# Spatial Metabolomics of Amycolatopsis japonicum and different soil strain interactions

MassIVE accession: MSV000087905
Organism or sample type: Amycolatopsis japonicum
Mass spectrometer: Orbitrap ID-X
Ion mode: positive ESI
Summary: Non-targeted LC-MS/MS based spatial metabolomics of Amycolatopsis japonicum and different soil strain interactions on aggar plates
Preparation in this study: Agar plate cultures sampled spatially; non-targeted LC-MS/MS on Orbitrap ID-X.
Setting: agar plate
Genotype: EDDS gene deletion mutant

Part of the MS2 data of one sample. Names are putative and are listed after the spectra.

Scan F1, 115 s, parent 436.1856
tall (40-100%) | 70.0649 [C4H8N+] / 104.0526 [C4H10NS+] / 150.0583 [C5H12NO2S+] / 159.0764 [C6H11N2O3+] / 216.0692 [C9H14NO3S+] / 270.1092 [C13H18O6+•]
medium (10-40%) | 84.0442 [C4H6NO+] / 113.0709 [C5H9N2O+] / 114.0549 [C5H8NO2+] / 115.0867 [C5H11N2O+] / 122.0599 [C7H8NO+] / 133.0317 [C5H9O2S+] / 149.0236 [C8H5O3+] / 168.0657 [C8H10NO3+] / 224.1035 [C10H14N3O3+] / 244.1297 [C10H18N3O4+] / 287.1360 [C13H21NO6+•] / 357.1592 [C15H25N4O4S+ (CH5NO3 lost)] / 365.1428 / 401.1484 [C16H25N4O6S+ (H2O + NH3 lost)] / 418.1785 / 436.1838 [C16H30N5O7S+ (precursor)]
Scan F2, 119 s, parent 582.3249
tall (40-100%) | 129.1020 [C6H13N2O+]
medium (10-40%) | 84.0804 [C5H10N+] / 215.1392 [C10H19N2O3+] / 582.3268 [C26H44N7O8+ (precursor)]
short (0-10%) | 84.0440 / 129.0657 / 240.0982 / 240.1345 [C11H18N3O3+] / 343.2346 / 351.1675 / 368.1939 / 465.2472
Scan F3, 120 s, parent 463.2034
tall (40-100%) | 86.0962 [C5H12N+] / 217.0819 [C8H13N2O5+] / 219.1340 [C9H19N2O4+] / 245.0770 [C9H13N2O6+]
medium (10-40%) | 70.0648 [C4H8N+] / 84.0442 [C4H6NO+] / 102.0548 [C4H8NO2+] / 130.0500 [C5H8NO3+] / 201.1229 [C9H17N2O3+]
short (0-10%) | 68.9307 / 70.0286 [C3H4NO+] / 94.0110 / 154.0503 / 159.9094 / 172.0612 [C7H10NO4+] / 181.0608 [C8H9N2O3+] / 182.0450 [C8H8NO4+] / 199.0717 [C8H11N2O4+] / 213.9614 / 227.0669 [C9H11N2O5+] / 313.1393 [C14H21N2O6+] / 362.1867
Scan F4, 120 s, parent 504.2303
tall (40-100%) | 184.0968 [C9H14NO3+]
medium (10-40%) | 72.0804 [C4H10N+] / 84.0442 [C4H6NO+] / 130.0497 [C5H8NO3+] / 147.0765 [C5H11N2O3+] / 156.1018 [C8H14NO2+] / 241.0821 [C10H13N2O5+] / 258.1082 [C10H16N3O5+] / 357.1757 / 375.1870 [C15H27N4O7+]
short (0-10%) | 86.0962 [C5H12N+] / 118.0861 [C5H12NO2+] / 129.0658 [C5H9N2O2+] / 153.0657 / 195.0767 [C9H11N2O3+] / 213.0873 / 223.0720 [C10H11N2O4+] / 240.0993 / 245.0746 / 340.1490 / 358.1605 [C15H24N3O7+] / 444.1219
Scan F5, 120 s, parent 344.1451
tall (40-100%) | 84.0441 [C4H6NO+]
medium (10-40%) | 104.0703 [C4H10NO2+] / 130.0497 [C5H8NO3+] / 170.0813 [C8H12NO3+]
short (0-10%) | 70.0648 [C4H8N+] / 72.0803 / 84.0803 / 99.0914 / 102.0545 [C4H8NO2+] / 124.0755 [C7H10NO+] / 127.0865 [C6H11N2O+] / 129.0653 / 142.0863 [C7H12NO2+] / 148.0599 / 167.0814 / 195.0761 [C9H11N2O3+] / 197.0923 [C9H13N2O3+] / 223.0712 [C10H11N2O4+] / 231.0984 / 241.0820 [C10H13N2O5+] / 280.1305 / 298.1411
Scan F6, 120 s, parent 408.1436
tall (40-100%) | 84.0442 [C4H6NO+] / 104.0526 [C4H10NS+] / 133.0316 [C5H9O2S+] / 150.0581 [C5H12NO2S+]
medium (10-40%) | 122.0599 [C7H8NO+] / 130.0497 [C5H8NO3+] / 148.0603 [C5H10NO4+] / 168.0653 [C8H10NO3+] / 216.0687 [C9H14NO3S+] / 241.0816 [C10H13N2O5+] / 259.0920 [C10H15N2O6+]
short (0-10%) | 86.0598 [C4H8NO+] / 102.0548 [C4H8NO2+] / 131.0159 [C5H7O2S+] / 167.0815 [C8H11N2O2+] / 170.0632 [C8H12NOS+] / 195.0761 [C9H11N2O3+] / 213.0869 / 215.0847 [C9H15N2O2S+] / 242.0656 [C10H12NO6+] / 279.1007 [C10H19N2O5S+] / 390.1323 [C15H24N3O7S+ (H2O lost)]
Scan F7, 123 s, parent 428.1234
tall (40-100%) | 97.0281 [C5H5O2+] / 136.0615 [C5H6N5+] / 144.0655 [C6H10NO3+]
medium (10-40%) | 98.0598 [C5H8NO+] / 134.0269 [C4H8NO2S+] / 186.0582 [C8H12NO2S+]
short (0-10%) | 67.0641 / 70.0652 [C4H8N+] / 72.0807 / 84.0438 / 88.0216 [C3H6NS+] / 102.0370 [C4H8NS+] / 118.0318 [C4H8NOS+] / 137.0457 [C5H5N4O+] / 148.0419 / 160.0421 [C6H10NO2S+] / 169.0319 [C8H9O2S+] / 176.0377 [C6H10NO3S+] / 201.1226 / 232.0639 / 256.0675 / 270.2209
Scan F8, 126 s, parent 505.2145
tall (40-100%) | 72.0805 [C4H10N+] / 118.0861 [C5H12NO2+] / 247.1292 [C10H19N2O5+]
medium (10-40%) | 84.0441 [C4H6NO+] / 102.0549 [C4H8NO2+] / 130.0497 [C5H8NO3+] / 184.0968 [C9H14NO3+] / 230.1027 [C10H16NO5+] / 241.0822 [C10H13N2O5+] / 259.0923 [C10H15N2O6+] / 312.1563 [C16H24O6+•] / 358.1605 [C15H24N3O7+] / 376.1723
short (0-10%) | 148.0601 [C5H10NO4+] / 156.1019 [C8H14NO2+] / 168.0654 [C8H10NO3+] / 229.1187 [C10H17N2O4+] / 247.1565 / 267.1337 [C13H19N2O4+] / 294.1450 [C14H20N3O4+] / 313.1385 [C14H21N2O6+] / 505.2147 [C20H33N4O11+ (precursor)]
Scan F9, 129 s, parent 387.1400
tall (40-100%) | 72.0806 [C4H10N+] / 84.0443 [C4H6NO+]
medium (10-40%) | 70.0649 [C4H8N+] / 118.0861 [C5H12NO2+] / 129.1022 [C6H13N2O+] / 138.0916 [C8H12NO+] / 140.1071 [C8H14NO+] / 156.0655 [C7H10NO3+] / 156.1015 [C8H14NO2+] / 180.0659 [C9H10NO3+] / 184.0972 [C9H14NO3+] / 186.1128 [C9H16NO3+] / 215.1394 [C10H19N2O3+] / 224.0561 / 230.1029 [C10H16NO5+] / 341.1350 [C15H21N2O7+ (CH2O2 lost)]
short (0-10%) | 130.0501 [C5H8NO3+] / 134.0599 [C8H8NO+] / 144.0657 [C6H10NO3+] / 162.0553 [C9H8NO2+] / 182.0449 [C8H8NO4+] / 198.0762 [C9H12NO4+]
Scan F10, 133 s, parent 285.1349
tall (40-100%) | 110.0711 [C5H8N3+]
medium (10-40%) | 70.0650 [C4H8N+] / 82.0525 / 120.0807 [C8H10N+] / 212.1194
short (0-10%) | 83.0602 [C4H7N2+] / 84.0444 [C4H6NO+] / 85.0279 [C4H5O2+] / 131.8787 / 141.0660 [C6H9N2O2+] / 221.2696 / 285.1353 [C15H17N4O2+ (precursor)]
Scan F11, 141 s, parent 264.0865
tall (40-100%) | 136.0757 [C8H10NO+]
medium (10-40%) | 91.0541 [C7H7+] / 101.0231 [C4H5O3+] / 119.0491 [C8H7O+]
short (0-10%) | 55.0177 [C3H3O+] / 73.0283 [C3H5O2+] / 100.0390 / 120.0544 / 190.0863 / 218.0808
Scan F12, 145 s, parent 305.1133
tall (40-100%) | 175.0866 [C10H11N2O+]
medium (10-40%) | 85.0281 [C4H5O2+] / 86.0960 [C5H12N+] / 305.1131 [C15H17N2O5+ (precursor)]
short (0-10%) | 70.0650 [C4H8N+] / 72.0804 [C4H10N+] / 84.0443 [C4H6NO+] / 87.0994 / 130.0491 [C5H8NO3+] / 256.8954
Scan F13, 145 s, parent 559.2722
tall (40-100%) | 244.1291 [C10H18N3O4+]
medium (10-40%) | 86.0960 [C5H12N+] / 147.0762 [C5H11N2O3+]
short (0-10%) | 84.0439 / 130.0498 / 227.1028
Scan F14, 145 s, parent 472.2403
tall (40-100%) | 70.0647 [C4H8N+] / 215.1391 [C10H19N2O3+]
medium (10-40%) | 84.0440 [C4H6NO+] / 101.0705 [C4H9N2O+] / 102.0545 [C4H8NO2+] / 112.0389 [C5H6NO2+] / 129.0655 [C5H9N2O2+] / 211.1078 [C10H15N2O3+]
short (0-10%) | 72.0803 [C4H10N+] / 86.0960 / 118.0859 [C5H12NO2+] / 129.1020 / 130.0495 / 133.0605 [C4H9N2O3+] / 169.0969 / 169.1341 / 181.0973 / 185.1645 / 198.0872 / 209.0921 / 240.0979 [C10H14N3O4+] / 325.1882
Scan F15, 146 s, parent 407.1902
tall (40-100%) | 165.0998 [C7H14N2NaO+] / 264.1317 [C11H19N3NaO3+] / 310.1374 [C12H21N3NaO5+ (C5H7NO lost)] / 407.1904 [C17H28N4NaO6+ (precursor)]
medium (10-40%) | 197.0684 [C10H10N2NaO+] / 211.1055 [C8H16N2NaO3+] / 243.0741 [C11H12N2NaO3+] / 278.1022 [C14H16NO5+] / 292.1269 [C12H19N3NaO4+]
short (0-10%) | 70.0652 [C4H8N+] / 84.0444 / 130.0504 [C5H8NO3+] / 139.0483 [C4H8N2NaO2+] / 140.0315 [C4H7NNaO3+] / 159.0759 [C6H11N2O3+] / 160.0606 [C6H10NO4+] / 166.0847 / 196.0658 / 225.0645 / 236.0919 [C12H14NO4+] / 242.0726 / 260.0937
Scan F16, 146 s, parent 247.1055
tall (40-100%) | 86.0962 [C5H12N+]
medium (10-40%) | 70.0285 [C3H4NO+] / 72.0806 [C4H10N+] / 74.0234 [C2H4NO2+] / 84.0442 [C4H6NO+] / 132.1018 [C6H14NO2+] / 247.1058 [C11H16N2NaO3+ (precursor)]
short (0-10%) | 55.0542 / 70.0649 [C4H8N+] / 118.0863 / 120.0808 / 136.0757 / 155.1177 [C8H15N2O+ (C3HNaO2 lost)] / 166.8766 / 201.1238 / 203.1156 [C10H16N2NaO+ (CO2 lost)]
Scan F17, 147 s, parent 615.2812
tall (40-100%) | 247.1110
medium (10-40%) | 129.1019 [C6H13N2O+] / 150.0580 [C5H12NO2S+] / 240.1342 [C11H18N3O3+] / 369.1768 [C16H25N4O6+] / 615.2821 [C26H43N6O9S+ (precursor)]
short (0-10%) | 84.0804 [C5H10N+] / 133.0315 / 181.0973 [C9H13N2O2+] / 195.1124 [C10H15N2O2+] / 209.0921 [C10H13N2O3+] / 222.1238 [C11H16N3O2+] / 286.1403 / 351.1665 [C16H23N4O5+] / 358.1430 / 376.1549
Scan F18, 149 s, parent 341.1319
tall (40-100%) | 212.0529 [C7H11NNaO5+]
medium (10-40%) | 170.0786 [C6H13NNaO3+] / 194.0422 [C7H9NNaO4+] / 341.1315 [C13H22N2NaO7+ (precursor)]
short (0-10%) | 68.0454 / 70.0648 [C4H8N+] / 85.0275 / 86.0961 / 110.0707 / 124.0724 / 152.0314 [C5H7NNaO3+] / 192.0991 [C9H15NNaO2+] / 210.0378 / 212.0295 / 212.0770 / 236.0891 [C10H15NNaO4+] / 268.8095
Scan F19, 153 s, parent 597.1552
tall (40-100%) | 145.0318 [C6H9O2S+] / 163.0422 [C6H11O3S+]
medium (10-40%) | 75.0261 [C3H7S+] / 97.0283 [C5H5O2+]
short (0-10%) | 103.0210 / 137.0457 / 299.0813
Scan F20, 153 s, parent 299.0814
tall (40-100%) | 61.0105 [C2H5S+] / 75.0261 [C3H7S+]
medium (10-40%) | 97.0283 [C5H5O2+] / 137.0459 [C5H5N4O+] / 145.0319 [C6H9O2S+] / 163.0424 [C6H11O3S+]
short (0-10%) | 69.0333 [C4H5O+] / 103.0211 [C4H7OS+]
Scan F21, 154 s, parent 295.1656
tall (40-100%) | 87.0438 [C4H7O2+] / 120.0807 [C8H10N+]
medium (10-40%) | 84.0442 [C4H6NO+] / 163.1230 [C10H15N2+] / 166.0864 [C9H12NO2+] / 191.1181 [C11H15N2O+] / 209.1287 [C11H17N2O2+ (C4H6O2 lost)] / 295.1663 [C15H23N2O4+ (precursor)]
short (0-10%) | 70.0651 / 72.0809 / 74.0598 / 86.0961 / 102.0550 / 136.0766 / 137.1071 [C8H13N2+] / 159.0575 / 203.0813 / 249.1245
Scan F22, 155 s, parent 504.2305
tall (40-100%) | 133.0607 [C4H9N2O3+] / 243.1345 [C11H19N2O4+] / 244.0932 [C9H14N3O5+]
medium (10-40%) | 70.0286 [C3H4NO+] / 84.0442 [C4H6NO+] / 86.0961 [C5H12N+] / 129.0658 [C5H9N2O2+] / 132.1018 [C6H14NO2+] / 197.1286 [C10H17N2O2+] / 198.0876 [C8H12N3O3+] / 216.0981 [C8H14N3O4+] / 226.0831 [C11H14O5+•] / 241.0816 [C10H13N2O5+] / 261.1445 [C11H21N2O5+] / 373.1374
short (0-10%) | 72.0806 [C4H10N+] / 87.0548 [C3H7N2O+] / 143.0815 [C6H11N2O2+] / 225.1238 [C11H17N2O3+] / 310.1040 / 355.1255 / 356.1101
Scan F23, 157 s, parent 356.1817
tall (40-100%) | 70.0649 [C4H8N+]
medium (10-40%) | 84.0442 [C4H6NO+] / 102.0548 [C4H8NO2+] / 130.0859 [C6H12NO2+] / 149.0233 [C8H5O3+] / 181.0495 [C9H9O4+] / 183.1129 [C9H15N2O2+] / 209.0444 [C10H9O5+]
short (0-10%) | 68.0492 [C4H6N+] / 84.0805 [C5H10N+] / 85.0284 [C4H5O2+] / 96.0442 [C5H6NO+] / 114.0550 [C5H8NO2+] / 130.0495 [C5H8NO3+] / 141.0185 [C6H5O4+] / 195.1122 [C10H15N2O2+] / 201.0312 / 211.1089 / 226.0533 / 239.1024 [C11H15N2O4+] / 259.1287 [C11H19N2O5+ (C5H7NO lost)] / 269.0592
Scan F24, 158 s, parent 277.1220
tall (40-100%) | 56.0493 [C3H6N+] / 100.0755 [C5H10NO+] / 144.0656 [C6H10NO3+]
medium (10-40%) | 72.0806 [C4H10N+] / 84.0442 [C4H6NO+] / 98.0599 [C5H8NO+] / 107.0490 [C7H7O+] / 125.0707 [C6H9N2O+] / 134.0635 [C5H12NOS+] / 136.0756 [C8H10NO+]
short (0-10%) | 70.0651 / 78.0370 [C2H8NS+] / 84.0805 [C5H10N+] / 86.0057 [C3H4NS+] / 88.0214 [C3H6NS+] / 99.8870 / 102.0551 [C4H8NO2+] / 117.0368 [C5H9OS+] / 120.0805 [C8H10N+] / 130.0496 [C5H8NO3+] / 132.0112 [C4H6NO2S+] / 153.0652 [C7H9N2O2+]
Scan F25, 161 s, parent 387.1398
tall (40-100%) | 72.0805 [C4H10N+] / 84.0442 [C4H6NO+]
medium (10-40%) | 118.0860 [C5H12NO2+] / 138.0913 [C8H12NO+] / 140.1069 [C8H14NO+] / 150.0913 [C9H12NO+] / 156.0653 [C7H10NO3+] / 180.0658 [C9H10NO3+] / 184.0968 [C9H14NO3+] / 224.0554 [C10H10NO5+]
short (0-10%) | 70.0649 [C4H8N+] / 134.0599 [C8H8NO+] / 154.0501 [C7H8NO3+] / 156.1017 [C8H14NO2+] / 168.0656 [C8H10NO3+] / 168.1016 [C9H14NO2+] / 182.0451 [C8H8NO4+] / 186.1127 [C9H16NO3+] / 230.1026 [C10H16NO5+] / 279.1354 / 323.1241 [C15H19N2O6+ (CH2O2 + H2O lost)] / 341.1351

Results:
F1 (436.1856): Ion C16H30N5O7S+, likely [M+H]+ of C16H29N5O7S; structure open. Class: Carboxylic acids and derivatives. Confidence 1.00.
Structure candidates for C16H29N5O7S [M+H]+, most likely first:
- CSCCC(NC(=O)CCC(N)C(=O)NC(CCCNC(N)=O)C(=O)O)C(=O)O (in silico): 19%
- not listed: 81%
F2 (582.3249): Ion C26H44N7O8+, likely [M+H]+ of C26H43N7O8; structure open. Class: Polypeptides. Confidence 0.98.
F3 (463.2034): Ion C18H31N4O10+, likely [M+H]+ of C18H30N4O10; structure open. Class: Polypeptides.
Structure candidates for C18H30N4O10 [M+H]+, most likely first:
- CC(C)CC(NC(=O)C(CCC(=O)O)NC(=O)C(N)CC(=O)O)C(=O)NC(CO)C(=O)O (in silico): 6%
- CCC(C)C(NC(=O)C(CCC(=O)O)NC(=O)C(N)CC(=O)O)C(=O)NC(CO)C(=O)O (in silico): 4%
- not listed: 90%
F4 (504.2303): Composition C20H34N5O10+; not identified further. This ion alone may not settle the call.
F5 (344.1451): Composition C14H22N3O7+; not identified further. Class: Carboxylic acids and derivatives.
F6 (408.1436): Ion C15H26N3O8S+, likely [M+H]+ of C15H25N3O8S; structure open. Class: Carboxylic acids and derivatives.
Structure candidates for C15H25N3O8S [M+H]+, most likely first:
- gamma-Glutamyl-gamma-glutamyl-methionine, CSCCC(NC(=O)CCC(NC(=O)CCC(N)C(=O)O)C(=O)O)C(=O)O: 23%
- CSCCC(NC(=O)CCC(N)C(=O)NC(CCC(=O)O)C(=O)O)C(=O)O (in silico): 3%
- not listed: 74%
F7 (428.1234): Ion C16H22N5O7S+, likely [M+H]+ of C16H21N5O7S; structure open. Class: 5'-deoxyribonucleosides. Confidence 0.94.
Structure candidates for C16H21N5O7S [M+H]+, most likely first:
- CC(=O)NC(CCSCC1OC(n2cnc3c(O)ncnc32)C(O)C1O)C(=O)O (in silico): 22%
- not listed: 78%
F8 (505.2145): Ion C20H33N4O11+, likely [M+H]+ of C20H32N4O11; structure open.
Structure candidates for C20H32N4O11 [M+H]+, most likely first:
- CCCC(NC(=O)CCC(NC(=O)CCC(NC(=O)CCC(N)C(=O)O)C(=O)O)C(=O)O)C(=O)O: 14%
- CC(C)C(NC(=O)CCC(NC(=O)CCC(NC(=O)CCC(N)C(=O)O)C(=O)O)C(=O)O)C(=O)O (in silico): 5%
- not listed: 81%
F9 (387.1400): Ion C16H23N2O9+, likely [M+H]+ of C16H22N2O9; structure open. Class: Carboxylic acids and derivatives. Confidence 0.81.
F10 (285.1349): Ion formula probably C15H17N4O2+.
Structure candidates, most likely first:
- CYCLO(-HIS-PHE), O=C1NC(Cc2cnc[nH]2)C(=O)NC1Cc1ccccc1 as [M+H]+: 26%
- Phe-his, NC(Cc1ccccc1)C(=O)NC(Cc1cnc[nH]1)C(=O)O as [M+H-H2O]+: 24%
- not listed: 50%
F11 (264.0865): Ion formula probably C13H14NO5+. Class: Carboxylic acids and derivatives.
Structure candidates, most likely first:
- O=C(O)CCC(=O)NC(Cc1ccc(O)cc1)C(=O)O as [M+H-H2O]+: 10%
- O=C(O)CCC1=NC(Cc2ccc(O)cc2)C(=O)O1 as [M+H]+ (in silico): 5%
- not listed: 85%
F12 (305.1133): Ion formula probably C15H17N2O5+. This ion alone may not settle the call.
F13 (559.2722): Composition C23H39N6O10+; not identified further. Class: Polypeptides.
F14 (472.2403): Composition C20H34N5O8+; not identified further. Class: Carboxylic acids and derivatives.
F15 (407.1902): Ion C17H28N4NaO6+, likely [M+Na]+ of C17H28N4O6; structure open. Class: Carboxylic acids and derivatives. Confidence 0.98.
Structure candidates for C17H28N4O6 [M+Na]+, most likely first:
- CC(=O)NCCCCC(NC(=O)CNC(C)=O)C(=O)N1CCCC1C(=O)O (in silico): 10%
- CC(=O)NCCCCC(NC(=O)C(C)NC=O)C(=O)N1CCCC1C(=O)O (in silico): 3%
- not listed: 87%
F16 (247.1055): Composition C11H16N2NaO3+; not identified further. This ion alone may not settle the call. Confidence 0.98.
F17 (615.2812): Ion C26H43N6O9S+, likely [M+H]+ of C26H42N6O9S; structure open. Class: Polypeptides. Confidence 0.96.
Structure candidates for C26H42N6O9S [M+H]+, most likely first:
- CSCCC(NC(=O)C1CCCN1C(=O)C(CCC(=O)O)NC(=O)C(CCCCN)NC(=O)C1CCC(=O)N1)C(=O)O (in silico): 23%
- not listed: 77%
F18 (341.1319): Ion C13H22N2NaO7+, likely [M+Na]+ of C13H22N2O7; structure open. Class: Carboxylic acids and derivatives.
F19 (597.1552): Composition C22H29N8O8S2+; not identified further. Confidence 0.93.
Structure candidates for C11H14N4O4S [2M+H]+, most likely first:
- 5'-Methylthioinosine, CSCC1OC(n2cnc3c(=O)[nH]cnc32)C(O)C1O: 30%
- not listed: 70%
F20 (299.0814): Putatively 5'-Methylthioinosine (C11H14N4O4S, [M+H]+): CSCC1OC(n2cnc3c(=O)nc[nH]c32)C(O)C1O. Compound class: Nucleosides, nucleotides, and analogues > 5-deoxyribonucleosides.
F21 (295.1656): Ion formula probably C15H23N2O4+.
F22 (504.2305): Ion C20H34N5O10+, likely [M+H]+ of C20H33N5O10; structure open.
F23 (356.1817): Ion C16H26N3O6+, likely [M+H]+ of C16H25N3O6; structure open. Confidence 0.94.
F24 (277.1220): Ion C11H21N2O4S+, likely [M+H]+ of C11H20N2O4S; structure open. Class: Carboxylic acids and derivatives.
Structure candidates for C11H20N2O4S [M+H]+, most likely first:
- CCC(=O)NCCSCCC(NC(C)=O)C(=O)O (in silico): 12%
- not listed: 88%
F25 (387.1398): Ion C16H23N2O9+, likely [M+H]+ of C16H22N2O9; structure open. Class: Carboxylic acids and derivatives. Confidence 0.82.
